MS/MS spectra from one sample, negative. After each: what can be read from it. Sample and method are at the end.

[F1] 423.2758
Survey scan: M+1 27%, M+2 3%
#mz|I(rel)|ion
423.2757|100|C24H39O6- precursor
405.2654|1|C24H37O5- (loss of H2O)
377.2708|1|C23H37O4- (loss of CH2O2)
359.2589|3|C23H35O3- (loss of CH2O2 + H2O)
329.2492|1|C22H33O2- (loss of C2H6O4)
Result: The ion is C24H39O6-. Elutes at 11.0 min. Energy setting: 30.

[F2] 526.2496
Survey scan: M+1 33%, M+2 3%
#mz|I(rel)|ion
526.2498|100|C26H40NO8S- precursor
447.2969|4|
446.2916|29|C26H40NO5- (loss of SO3)
405.7720|2|
337.2215|2|
316.7725|2|
287.8645|2|
190.1608|3|
96.9602|73|HO4S-
74.0249|16|C2H4NO2-
62.0426|2|
Result: C26H40NO8S-; most likely C26H41NO8S as [M-H]-. No structure assigned. Elutes at 9.3 min. Energy setting: 30.
Ranked candidates for C26H41NO8S [M-H]-: CC(CCC(=O)NCC(=O)O)C1CCC2C3C(O)C=C4CC(OS(=O)(=O)O)CCC4(C)C3CCC12C: 0.22; none of these: 0.78

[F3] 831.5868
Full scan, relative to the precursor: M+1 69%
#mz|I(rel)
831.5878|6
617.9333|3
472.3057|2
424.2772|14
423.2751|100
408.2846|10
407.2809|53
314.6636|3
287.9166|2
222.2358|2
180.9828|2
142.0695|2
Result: No confident match or formula. Elutes at 11.1 min. Energy setting: 30.

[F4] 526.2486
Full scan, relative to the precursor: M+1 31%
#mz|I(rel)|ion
526.2483|77|C26H40NO8S- precursor
410.2694|5|
223.2430|4|
205.1760|3|
96.9600|100|HO4S-
74.0249|6|C2H4NO2-
61.9883|6|
Result: C26H40NO8S-; most likely C26H41NO8S as [M-H]-. No structure assigned. Elutes at 10.5 min. Energy setting: 30.
Ranked candidates for C26H41NO8S [M-H]-: CC(CCC(=O)NCC(=O)O)C1CCC2C3C(O)C=C4CC(OS(=O)(=O)O)CCC4(C)C3CCC12C: 0.24; none of these: 0.76

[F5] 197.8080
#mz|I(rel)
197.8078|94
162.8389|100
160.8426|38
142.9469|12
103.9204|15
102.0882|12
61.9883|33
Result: Not annotated. Elutes at 12.0 min. Energy setting: 30.

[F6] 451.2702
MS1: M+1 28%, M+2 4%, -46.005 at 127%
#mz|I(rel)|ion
406.2678|10|
405.2644|100|C24H37O5- (loss of CH2O2)
379.2853|1|
361.2747|1|
343.2646|2|
289.2175|1|
Result: The ion is C25H39O7-. Elutes at 11.8 min. Energy setting: 30.

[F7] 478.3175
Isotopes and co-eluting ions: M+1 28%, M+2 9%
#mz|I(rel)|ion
478.3176|100|C27H44NO6- precursor
406.2961|3|C24H40NO4- (loss of C3H4O2)
388.2862|5|C24H38NO3- (loss of C3H6O3)
96.9598|2|
88.0403|13|C3H6NO2-
74.0249|2|C2H4NO2-
71.0138|10|C3H3O2-
58.9718|1|
Result: The ion is C27H44NO6-. Elutes at 11.6 min. Energy setting: 30.

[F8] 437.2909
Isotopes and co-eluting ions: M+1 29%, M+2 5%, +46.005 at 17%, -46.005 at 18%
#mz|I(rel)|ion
393.3037|1|
392.2888|9|
391.2854|100|C24H39O4- (loss of CH2O2)
Result: The ion is C25H41O6-. Elutes at 12.2 min. Energy setting: 30.

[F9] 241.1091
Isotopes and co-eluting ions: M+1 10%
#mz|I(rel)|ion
241.1078|26|C12H17O5- precursor
213.9174|11|
206.2387|4|
197.1184|59|C11H17O3- (loss of CO2)
181.0874|38|C10H13O3- (loss of C2H4O2)
179.1085|8|C11H15O2- (loss of CH2O3)
149.9134|8|
137.0973|9|C9H13O-
119.0870|5|C9H11-
103.9202|9|
99.0453|6|C5H7O2-
65.9615|3|
61.9883|3|
59.0140|100|C2H3O2-
57.0346|5|C3H5O-
Result: The ion is C12H17O5-. Elutes at 8.7 min. Energy setting: 30.

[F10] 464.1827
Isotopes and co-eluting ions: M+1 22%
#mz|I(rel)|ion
464.1818|100|C25H26N3O6- precursor
421.1943|9|
420.1914|68|C24H26N3O4- (loss of CO2)
401.0889|6|
389.0701|4|
376.2035|27|C23H26N3O2- (loss of C2O4)
361.1801|7|C24H25O3-
360.1729|12|
357.9366|3|
348.1725|29|C21H22N3O2-
346.1565|5|C21H20N3O2-
254.1380|8|
253.1342|52|C16H17N2O-
252.1277|11|
239.1199|8|
235.8967|3|
178.9650|4|
122.0611|7|C7H8NO-
96.9601|14|
85.0675|4|
83.0021|4|
61.9884|37|
Result: The ion is C25H26N3O6-. Likely class: Tetrapyrroles and derivatives. Elutes at 11.4 min. Energy setting: 30.

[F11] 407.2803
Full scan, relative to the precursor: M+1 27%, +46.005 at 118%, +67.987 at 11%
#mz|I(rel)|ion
407.2804|100|C24H39O5- precursor
363.2913|1|C23H39O3- (loss of CO2)
361.2751|1|C23H37O3- (loss of CH2O2)
353.2487|1|C24H33O2- (loss of 3 H2O)
345.2799|1|C23H37O2- (loss of CH2O3)
343.2641|2|C23H35O2- (loss of CH2O2 + H2O)
325.2530|1|C23H33O- (loss of CH6O4)
69.0344|1|C4H5O-
67.9524|2|
Result: The ion is C24H39O5-. Likely class: Steroids and steroid derivatives. Elutes at 11.4 min. Energy setting: 30.

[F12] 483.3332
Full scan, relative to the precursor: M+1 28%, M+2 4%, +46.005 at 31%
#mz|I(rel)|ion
483.3332|100|C27H47O7- precursor
465.2881|23|
255.2336|47|C16H31O2-
113.0613|15|C6H9O2-
96.9603|39|
Result: The ion is C27H47O7-. Elutes at 11.9 min. Energy setting: 30.

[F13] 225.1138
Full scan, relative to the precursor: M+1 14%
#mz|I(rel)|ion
225.1139|9|C12H17O4- precursor
182.1269|5|
181.1234|100|C11H17O2- (loss of CO2)
163.1130|8|C11H15O- (loss of CH2O3)
136.9807|3|
134.1273|3|
105.9278|2|
104.9279|15|
99.9256|3|
81.9502|3|
77.0651|2|
73.0294|11|C3H5O2-
61.9884|4|
59.9482|2|
59.0139|4|
Result: C12H17O4-; most likely C12H18O4 as [M-H]-. No structure assigned. Elutes at 10.2 min. Energy setting: 30.
Ranked candidates for C12H18O4 [M-H]-: 2,9-dimethyldec-5-ynedioic acid, CC(CCC#CCCC(C)C(=O)O)C(=O)O: 0.15; none of these: 0.85

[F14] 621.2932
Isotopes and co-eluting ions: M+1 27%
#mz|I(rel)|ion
621.2944|46|C33H41N4O8- precursor
578.2988|9|
577.3051|12|
560.2977|22|
559.2920|100|C32H39N4O5- (loss of CH2O3)
391.2246|17|C21H31N2O5-
378.1803|9|
321.1461|94|C16H21N2O5-
310.1588|13|
303.1362|37|
287.1409|63|C16H19N2O3-
259.1442|39|C15H19N2O2-
255.1500|59|C16H19N2O-
243.1506|22|C15H19N2O-
241.1357|23|
221.1313|8|
215.1197|14|C13H15N2O-
214.0666|9|
194.1188|8|C11H16NO2-
136.0770|23|C8H10NO-
134.0615|10|C8H8NO-
124.0769|78|C7H10NO-
122.0613|10|C7H8NO-
120.0453|8|C7H6NO-
115.0402|12|C5H7O3-
59.0650|7|
Result: C33H41N4O8-; most likely C33H42N4O8 as [M-H]-. No structure assigned. Likely class: Tetrapyrroles and derivatives. Elutes at 11.2 min. Energy setting: 30.

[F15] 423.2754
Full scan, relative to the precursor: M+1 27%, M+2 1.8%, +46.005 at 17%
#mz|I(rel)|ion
423.2752|100|C24H39O6- precursor
380.2909|1|
379.2856|10|C23H39O4- (loss of CO2)
369.2443|2|C24H33O3- (loss of 3 H2O)
361.2742|2|C23H37O3- (loss of CH2O3)
313.2156|1|
274.7078|1|
257.1555|1|
251.8334|1|
70.0449|1|
69.0345|1|C4H5O-
Result: The ion is C24H39O6-. Elutes at 11.7 min. Energy setting: 30.

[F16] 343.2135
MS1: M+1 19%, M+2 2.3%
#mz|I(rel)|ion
343.2136|100|C18H31O6- precursor
325.2024|2|C18H29O5- (loss of H2O)
307.1912|2|C18H27O4- (loss of 2 H2O)
299.0589|3|
297.0467|2|
289.1824|3|
253.0531|2|
237.1499|2|C14H21O3-
229.1451|8|C12H21O4-
227.1409|2|
211.1343|6|C12H19O3-
201.1140|2|C10H17O4-
197.1183|1|C11H17O3-
185.1192|2|C10H17O3-
171.1031|19|C9H15O3-
146.1332|2|
135.0817|2|C9H11O-
107.8588|1|
106.0425|2|
96.9602|2|
95.0505|3|C6H7O-
85.0298|2|C4H5O2-
83.0505|2|C5H7O-
71.0504|2|C4H7O-
Result: The ion is C18H31O6-. Likely class: Fatty Acyls. Elutes at 8.9 min. Energy setting: 30.

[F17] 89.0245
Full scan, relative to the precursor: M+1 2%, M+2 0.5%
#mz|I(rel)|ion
89.0244|100|C3H5O3- precursor
71.0138|3|C3H3O2- (loss of H2O)
63.0426|2|
59.0139|2|C2H3O2- (loss of CH2O)
Result: The ion is C3H5O3-. Possibly formed in the source. Elutes at 10.7 min. Energy setting: 30.

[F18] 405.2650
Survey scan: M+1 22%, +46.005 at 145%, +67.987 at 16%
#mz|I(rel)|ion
405.2642|100|C24H37O5- precursor
387.2532|1|C24H35O4- (loss of H2O)
357.2439|1|C23H33O3- (loss of CH4O2)
323.2374|1|C23H31O- (loss of CH6O4)
235.1697|1|C15H23O2-
233.1545|2|C15H21O2-
217.1606|1|C15H21O-
183.1179|1|C14H15-
109.0656|1|C7H9O-
Result: The ion is C24H37O5-. Elutes at 12.1 min. Energy setting: 30.

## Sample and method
Acquired on: Thermo Scientific Q Exactive Plus
